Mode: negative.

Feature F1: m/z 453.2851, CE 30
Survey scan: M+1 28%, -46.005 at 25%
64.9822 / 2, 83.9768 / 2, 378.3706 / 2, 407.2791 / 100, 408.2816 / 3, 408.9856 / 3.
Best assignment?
Composition C25H41O7-; not identified further. Likely class: Steroids and steroid derivatives. Retention time: 92 s.
Assigned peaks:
407.2791: C24H39O5- (loss of CH2O2)

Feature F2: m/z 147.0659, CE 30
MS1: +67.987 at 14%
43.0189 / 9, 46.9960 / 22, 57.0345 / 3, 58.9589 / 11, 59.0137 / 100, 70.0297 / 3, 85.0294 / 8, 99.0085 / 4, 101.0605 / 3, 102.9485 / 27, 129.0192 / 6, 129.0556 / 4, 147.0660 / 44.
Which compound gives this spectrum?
Likely formula C6H12O4 ([M-H]-, ion C6H11O4-). Retention time: 70 s.
Assigned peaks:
43.0189: C2H3O- (loss of C4H8O3)
59.0137: C2H3O2- (loss of C4H8O2)
85.0294: C4H5O2- (loss of C2H6O2)
147.0660: C6H11O4- (precursor)
Candidates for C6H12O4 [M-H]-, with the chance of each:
3,5-dihydroxyhexanoic acid, CC(O)CC(O)CC(=O)O, p=0.36
Mevalonate, CC(O)(CCO)CC(=O)O, p=0.05
not listed, p=0.59

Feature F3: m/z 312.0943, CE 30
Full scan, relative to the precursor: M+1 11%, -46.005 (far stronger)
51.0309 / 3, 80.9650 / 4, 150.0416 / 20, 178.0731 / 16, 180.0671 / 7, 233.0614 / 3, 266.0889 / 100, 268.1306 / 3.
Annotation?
Composition C11H14N5O6-; not identified further. Retention time: 65 s.
Assigned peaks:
150.0416: C5H4N5O- (loss of C6H10O5)
178.0731: C7H8N5O- (loss of C4H6O5)
180.0671: C9H10NO3- (loss of C2H4N4O3)
266.0889: C10H12N5O4- (loss of CH2O2)

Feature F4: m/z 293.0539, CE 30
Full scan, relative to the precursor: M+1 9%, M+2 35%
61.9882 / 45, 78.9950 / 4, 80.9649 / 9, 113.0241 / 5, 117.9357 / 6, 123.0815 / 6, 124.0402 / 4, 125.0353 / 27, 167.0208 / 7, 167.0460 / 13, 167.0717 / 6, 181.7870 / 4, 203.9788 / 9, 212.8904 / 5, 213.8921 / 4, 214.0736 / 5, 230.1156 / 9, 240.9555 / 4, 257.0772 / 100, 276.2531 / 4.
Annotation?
Composition C10H14ClN2O6-; not identified further. Retention time: 71 s.
Assigned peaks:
113.0241: C5H5O3- (loss of C5H9ClN2O3)
123.0815: C8H11O- (loss of C2H3ClN2O5)
124.0402: C6H6NO2- (loss of C4H8ClNO4)
125.0353: C5H5N2O2- (loss of C5H9ClO4)
167.0460: C7H7N2O3- (loss of C3H7ClO3)
167.0717: C9H11O3- (loss of CH3ClN2O3)
257.0772: C10H13N2O6- (loss of HCl)

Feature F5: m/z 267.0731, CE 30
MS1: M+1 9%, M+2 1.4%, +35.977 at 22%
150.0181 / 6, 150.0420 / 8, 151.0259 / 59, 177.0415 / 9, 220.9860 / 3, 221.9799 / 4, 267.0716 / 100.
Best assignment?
Composition C10H11N4O5-; not identified further. Likely class: Purine nucleosides. Retention time: 68 s.
Assigned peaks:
151.0259: C5H3N4O2- (loss of C5H8O3)
177.0415: C7H5N4O2- (loss of C3H6O3)
267.0716: C10H11N4O5- (precursor)

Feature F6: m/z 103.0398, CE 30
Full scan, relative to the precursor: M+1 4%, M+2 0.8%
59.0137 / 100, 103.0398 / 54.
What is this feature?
Composition C4H7O3-; not identified further. Retention time: 66 s.
Assigned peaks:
59.0137: C2H3O2- (loss of C2H4O)
103.0398: C4H7O3- (precursor)

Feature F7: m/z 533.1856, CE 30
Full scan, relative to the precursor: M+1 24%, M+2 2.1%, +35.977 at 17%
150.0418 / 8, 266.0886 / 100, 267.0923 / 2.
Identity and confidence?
Composition C20H25N10O8-; not identified further. Likely class: Purine nucleosides. Retention time: 65 s.
Assigned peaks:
150.0418: C5H4N5O-
266.0886: C10H12N5O4-

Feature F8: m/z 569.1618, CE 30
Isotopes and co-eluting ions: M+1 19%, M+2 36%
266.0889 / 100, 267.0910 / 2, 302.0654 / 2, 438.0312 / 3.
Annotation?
Composition C20H26ClN10O8-; not identified further. This ion alone may not settle the call. Retention time: 65 s.

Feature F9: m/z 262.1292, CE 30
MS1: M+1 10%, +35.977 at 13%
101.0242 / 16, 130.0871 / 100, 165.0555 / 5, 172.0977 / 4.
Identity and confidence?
Likely formula C11H21NO6 ([M-H]-, ion C11H20NO6-). Likely class: Carboxylic acids and derivatives. Retention time: 66 s.
Assigned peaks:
101.0242: C4H5O3- (loss of C7H15NO3)
130.0871: C6H12NO2- (loss of C5H8O4)
165.0555: C9H9O3- (loss of C2H11NO3)
Candidates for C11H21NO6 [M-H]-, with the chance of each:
CC(C)CC(NCC(=O)C(O)C(O)CO)C(=O)O, p=0.17
CCC(C)C(NCC(=O)C(O)C(O)CO)C(=O)O, p=0.05
not listed, p=0.78

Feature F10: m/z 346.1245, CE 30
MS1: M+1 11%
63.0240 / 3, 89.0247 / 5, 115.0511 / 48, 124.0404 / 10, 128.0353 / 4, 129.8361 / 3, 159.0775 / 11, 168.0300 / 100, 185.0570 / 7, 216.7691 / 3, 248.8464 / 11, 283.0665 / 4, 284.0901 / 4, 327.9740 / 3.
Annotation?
Likely formula C13H21N3O8 ([M-H]-, ion C13H20N3O8-). Retention time: 75 s.
Assigned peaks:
89.0247: C3H5O3-
115.0511: C4H7N2O2-
124.0404: C6H6NO2-
159.0775: C6H11N2O3- (loss of C7H9NO5)
168.0300: C7H6NO4- (loss of C6H14N2O4)
185.0570: C7H9N2O4- (loss of C6H11NO4)
Candidates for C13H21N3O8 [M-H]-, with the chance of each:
CC(=O)NC(C(=O)NC(CC(=O)O)C(=O)NC(C)C(=O)O)C(C)O (in silico), p=0.20
not listed, p=0.80

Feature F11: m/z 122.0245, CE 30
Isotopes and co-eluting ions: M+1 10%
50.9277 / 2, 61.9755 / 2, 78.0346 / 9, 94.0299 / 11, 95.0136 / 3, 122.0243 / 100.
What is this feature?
Likely formula C6H5NO2 ([M-H]-, ion C6H4NO2-). Likely class: Pyridines and derivatives. Retention time: 90 s.
Assigned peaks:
78.0346: C5H4N- (loss of CO2)
94.0299: C5H4NO- (loss of CO)
95.0136: C5H3O2- (loss of HCN)
122.0243: C6H4NO2- (precursor)
Candidates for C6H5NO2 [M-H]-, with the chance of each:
Isonicotinic acid, O=C(O)c1ccncc1, p=0.41
nicotinic acid, O=C(O)c1cccnc1, p=0.04
2-(furan-3-yl)-2-hydroxyacetonitrile, N#CC(O)c1ccoc1, p=0.03
not listed, p=0.52

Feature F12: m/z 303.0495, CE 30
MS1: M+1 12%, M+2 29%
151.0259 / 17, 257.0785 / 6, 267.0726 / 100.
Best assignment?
Likely formula C10H12N4O5 ([M+Cl]-, ion C10H12ClN4O5-). Retention time: 69 s.
Assigned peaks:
151.0259: C5H3N4O2- (loss of C5H9ClO3)
267.0726: C10H11N4O5- (loss of HCl)
Candidates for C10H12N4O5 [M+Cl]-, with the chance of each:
O=c1[nH]c(=O)c2ncn(C3CC(O)C(CO)O3)c2[nH]1, p=0.18
O=c1[nH]c(=O)n(C2CC(O)C(CO)O2)c2nc[nH]c12, p=0.09
xanthosine, O=c1nc(O)c2c(ncn2C2CC(O)C(CO)O2)[nH]1, p=0.06
O=c1c2ncn(C3CC(O)C(CO)O3)c2ncn1O, p=0.04
O=c1[nH]c2ncn(C3CC(O)C(CO)O3)c(=O)c2[nH]1, p=0.04
not listed, p=0.59

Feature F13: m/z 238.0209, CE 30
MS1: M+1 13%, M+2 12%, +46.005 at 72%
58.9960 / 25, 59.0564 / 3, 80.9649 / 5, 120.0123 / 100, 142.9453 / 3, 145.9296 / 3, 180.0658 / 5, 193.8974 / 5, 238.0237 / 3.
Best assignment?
Likely formula C7H13NO4S2 ([M-H]-, ion C7H12NO4S2-). Likely class: Carboxylic acids and derivatives. Retention time: 73 s.
Assigned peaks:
58.9960: C2H3S- (loss of C5H9NO4S)
80.9649: HO3S- (loss of C7H11NOS)
120.0123: C3H6NO2S- (loss of C4H6O2S)
238.0237: C7H12NO4S2- (precursor)
Candidates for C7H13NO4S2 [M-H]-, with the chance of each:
CSC(CC(=O)O)SCC(N)C(=O)O (in silico), p=0.13
NC(CSCSCCC(=O)O)C(=O)O (in silico), p=0.06
COC(=O)CCSSCC(N)C(=O)O (in silico), p=0.03
not listed, p=0.78

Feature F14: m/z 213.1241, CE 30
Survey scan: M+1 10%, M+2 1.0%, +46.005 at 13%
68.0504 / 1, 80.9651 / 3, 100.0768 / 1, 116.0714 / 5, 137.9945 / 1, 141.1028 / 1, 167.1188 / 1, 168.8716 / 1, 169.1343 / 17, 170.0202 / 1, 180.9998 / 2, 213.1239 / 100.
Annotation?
Composition C10H17N2O3-; not identified further. Retention time: 71 s.
Assigned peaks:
68.0504: C4H6N- (loss of C6H11NO3)
100.0768: C5H10NO- (loss of C5H7NO2)
116.0714: C5H10NO2- (loss of C5H7NO)
141.1028: C7H13N2O- (loss of C3H4O2)
167.1188: C9H15N2O- (loss of CH2O2)
169.1343: C9H17N2O- (loss of CO2)
213.1239: C10H17N2O3- (precursor)

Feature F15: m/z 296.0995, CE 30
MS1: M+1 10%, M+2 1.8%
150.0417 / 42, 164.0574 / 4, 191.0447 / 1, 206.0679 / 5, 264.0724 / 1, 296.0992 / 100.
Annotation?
Likely formula C11H15N5O5 ([M-H]-, ion C11H14N5O5-). Likely class: Purine nucleosides. Retention time: 87 s.
Assigned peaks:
150.0417: C5H4N5O- (loss of C6H10O4)
164.0574: C6H6N5O- (loss of C5H8O4)
206.0679: C8H8N5O2- (loss of C3H6O3)
296.0992: C11H14N5O5- (precursor)
Candidates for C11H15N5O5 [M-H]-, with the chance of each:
2-O-Methylguanosine, COC1C(O)C(CO)OC1n1cnc2c(=O)[nH]c(N)nc21, p=0.30
COC1C(CO)OC(N2CN=C3C(=O)N=C(N)N=C32)C1O, p=0.04
not listed, p=0.66

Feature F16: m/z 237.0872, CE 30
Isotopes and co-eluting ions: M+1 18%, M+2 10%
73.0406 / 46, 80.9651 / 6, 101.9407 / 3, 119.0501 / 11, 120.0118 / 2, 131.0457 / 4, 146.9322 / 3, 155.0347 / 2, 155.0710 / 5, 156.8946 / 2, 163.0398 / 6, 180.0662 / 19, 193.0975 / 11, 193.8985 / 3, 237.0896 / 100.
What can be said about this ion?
Neutral formula C11H14N2O4 ([M-H]-); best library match Gly-Tyr, SMILES NCC(O)=NC(Cc1ccc(O)cc1)C(=O)O. Class: Carboxylic acids and derivatives. Retention time: 77 s.
Assigned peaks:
73.0406: C2H5N2O- (loss of C9H8O3)
119.0501: C8H7O- (loss of C3H6N2O3)
131.0457: C4H7N2O3- (piece *C(N=C(O)CN)C(=O)O)
163.0398: C9H7O3- (piece *C(Cc1ccc(O)cc1)C(=O)O)
180.0662: C9H10NO3- (loss of C2H3NO)
193.0975: C10H13N2O2- (loss of CO2)
237.0896: C11H13N2O4- (precursor)

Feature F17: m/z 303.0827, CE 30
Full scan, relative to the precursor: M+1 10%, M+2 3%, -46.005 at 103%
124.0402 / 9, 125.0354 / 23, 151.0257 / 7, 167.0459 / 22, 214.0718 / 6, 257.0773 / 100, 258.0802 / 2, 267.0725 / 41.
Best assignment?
Composition C11H15N2O8-; not identified further. Retention time: 71 s.
Assigned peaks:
124.0402: C6H6NO2- (loss of C5H9NO6)
125.0354: C5H5N2O2- (loss of C6H10O6)
167.0459: C7H7N2O3- (loss of C4H8O5)
214.0718: C9H12NO5- (loss of C2H3NO3)
257.0773: C10H13N2O6- (loss of CH2O2)

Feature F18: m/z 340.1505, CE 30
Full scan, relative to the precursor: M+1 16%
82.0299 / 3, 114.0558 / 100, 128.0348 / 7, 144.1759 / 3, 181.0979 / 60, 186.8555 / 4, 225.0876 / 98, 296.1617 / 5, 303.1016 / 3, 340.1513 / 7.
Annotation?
Composition C15H22N3O6-; not identified further. Retention time: 81 s.
Assigned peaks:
114.0558: C5H8NO2-
128.0348: C5H6NO3-
181.0979: C9H13N2O2- (loss of C6H9NO4)
225.0876: C10H13N2O4- (loss of C5H9NO2)
296.1617: C14H22N3O4- (loss of CO2)
340.1513: C15H22N3O6- (precursor)

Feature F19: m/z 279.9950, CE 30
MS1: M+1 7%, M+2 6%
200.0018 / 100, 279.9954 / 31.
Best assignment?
Likely formula C8H11NO6S2 ([M-H]-, ion C8H10NO6S2-). Likely class: Benzene and substituted derivatives. Retention time: 73 s.
Assigned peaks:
200.0018: C7H6NO4S- (loss of CH4O2S)
279.9954: C8H10NO6S2- (precursor)

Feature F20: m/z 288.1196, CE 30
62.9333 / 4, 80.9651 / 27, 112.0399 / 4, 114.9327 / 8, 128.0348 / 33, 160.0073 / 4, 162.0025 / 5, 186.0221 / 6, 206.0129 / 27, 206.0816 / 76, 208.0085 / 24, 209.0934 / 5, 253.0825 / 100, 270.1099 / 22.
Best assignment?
Likely formula C11H19N3O6 ([M-H]-, ion C11H18N3O6-). Retention time: 81 s.
Assigned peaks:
112.0399: C5H6NO2- (loss of C6H12N2O4)
128.0348: C5H6NO3- (loss of C6H12N2O3)
209.0934: C10H13N2O3- (loss of CH5NO3)
253.0825: C11H13N2O5- (loss of H2O + NH3)
270.1099: C11H16N3O5- (loss of H2O)

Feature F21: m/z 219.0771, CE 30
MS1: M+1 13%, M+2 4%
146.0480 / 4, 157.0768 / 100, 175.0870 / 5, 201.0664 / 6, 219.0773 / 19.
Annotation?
Likely formula C11H12N2O3 ([M-H]-, ion C11H11N2O3-). Retention time: 72 s.
Assigned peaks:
157.0768: C10H9N2- (loss of CH2O3)
175.0870: C10H11N2O- (loss of CO2)
201.0664: C11H9N2O2- (loss of H2O)
219.0773: C11H11N2O3- (precursor)
Candidates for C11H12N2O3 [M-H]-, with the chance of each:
O=C(O)C1CC2(O)c3ccccc3NC2N1, p=0.30
Oxindolylalanine, NC(CC1C(=O)Nc2ccccc21)C(=O)O, p=0.20
O=C(O)C1CC2c3ccccc3NOC2N1, p=0.06
not listed, p=0.44

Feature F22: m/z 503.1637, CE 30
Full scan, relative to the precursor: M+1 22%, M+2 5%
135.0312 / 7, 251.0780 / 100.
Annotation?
Composition C20H23N8O8-; not identified further. Retention time: 67 s.
Assigned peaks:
135.0312: C5H3N4O-
251.0780: C10H11N4O4-

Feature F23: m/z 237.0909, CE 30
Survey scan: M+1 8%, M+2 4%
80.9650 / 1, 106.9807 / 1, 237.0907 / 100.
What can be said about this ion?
Likely formula C8H18N2O4S ([M-H]-, ion C8H17N2O4S-). Retention time: 70 s.
Assigned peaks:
80.9650: HO3S- (loss of C8H16N2O)
106.9807: C2H3O3S- (loss of C6H14N2O)
237.0907: C8H17N2O4S- (precursor)

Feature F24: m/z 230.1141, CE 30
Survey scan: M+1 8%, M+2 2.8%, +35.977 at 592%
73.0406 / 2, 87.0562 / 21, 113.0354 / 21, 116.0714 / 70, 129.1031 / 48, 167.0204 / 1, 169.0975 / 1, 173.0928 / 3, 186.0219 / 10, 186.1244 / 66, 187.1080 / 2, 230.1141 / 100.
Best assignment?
Composition C9H16N3O4-; not identified further. Retention time: 67 s.
Assigned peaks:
87.0562: C3H7N2O- (loss of C6H9NO3)
113.0354: C4H5N2O2- (loss of C5H11NO2)
116.0714: C5H10NO2- (loss of C4H6N2O2)
129.1031: C6H13N2O- (loss of C3H3NO3)
186.1244: C8H16N3O2- (loss of CO2)
230.1141: C9H16N3O4- (precursor)

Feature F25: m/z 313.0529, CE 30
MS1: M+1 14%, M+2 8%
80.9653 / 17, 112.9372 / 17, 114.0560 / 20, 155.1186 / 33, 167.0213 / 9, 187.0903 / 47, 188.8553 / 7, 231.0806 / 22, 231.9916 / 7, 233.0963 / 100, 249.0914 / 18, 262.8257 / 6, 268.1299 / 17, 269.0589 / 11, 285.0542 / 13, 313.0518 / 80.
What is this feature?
Likely formula C9H18N2O6S2 ([M-H]-, ion C9H17N2O6S2-). Likely class: Carboxylic acids and derivatives. Retention time: 76 s.
Assigned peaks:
80.9653: HO3S-
112.9372: HO3S2-
114.0560: C5H8NO2- (loss of C4H9NO4S2)
155.1186: C8H15N2O- (loss of CH2O5S2)
187.0903: C8H15N2OS- (loss of CH2O5S)
231.0806: C9H15N2O3S- (loss of H2O3S)
233.0963: C9H17N2O3S- (loss of SO3)
249.0914: C9H17N2O4S- (loss of O2S)
313.0518: C9H17N2O6S2- (precursor)

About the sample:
Organism: Mus musculus
Mass spectrometer: Thermo Orbitrap Exploris 120
Preparation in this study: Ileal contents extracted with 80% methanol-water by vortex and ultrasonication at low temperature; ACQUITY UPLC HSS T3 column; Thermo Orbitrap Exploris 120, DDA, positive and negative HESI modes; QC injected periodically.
Extract: 80% methanol-water
Strain: C57BL/6J
Treatment: saline control (gavage)
Dose: 0 mg/kg
Time: 8 weeks
Material: ileal contents
Title: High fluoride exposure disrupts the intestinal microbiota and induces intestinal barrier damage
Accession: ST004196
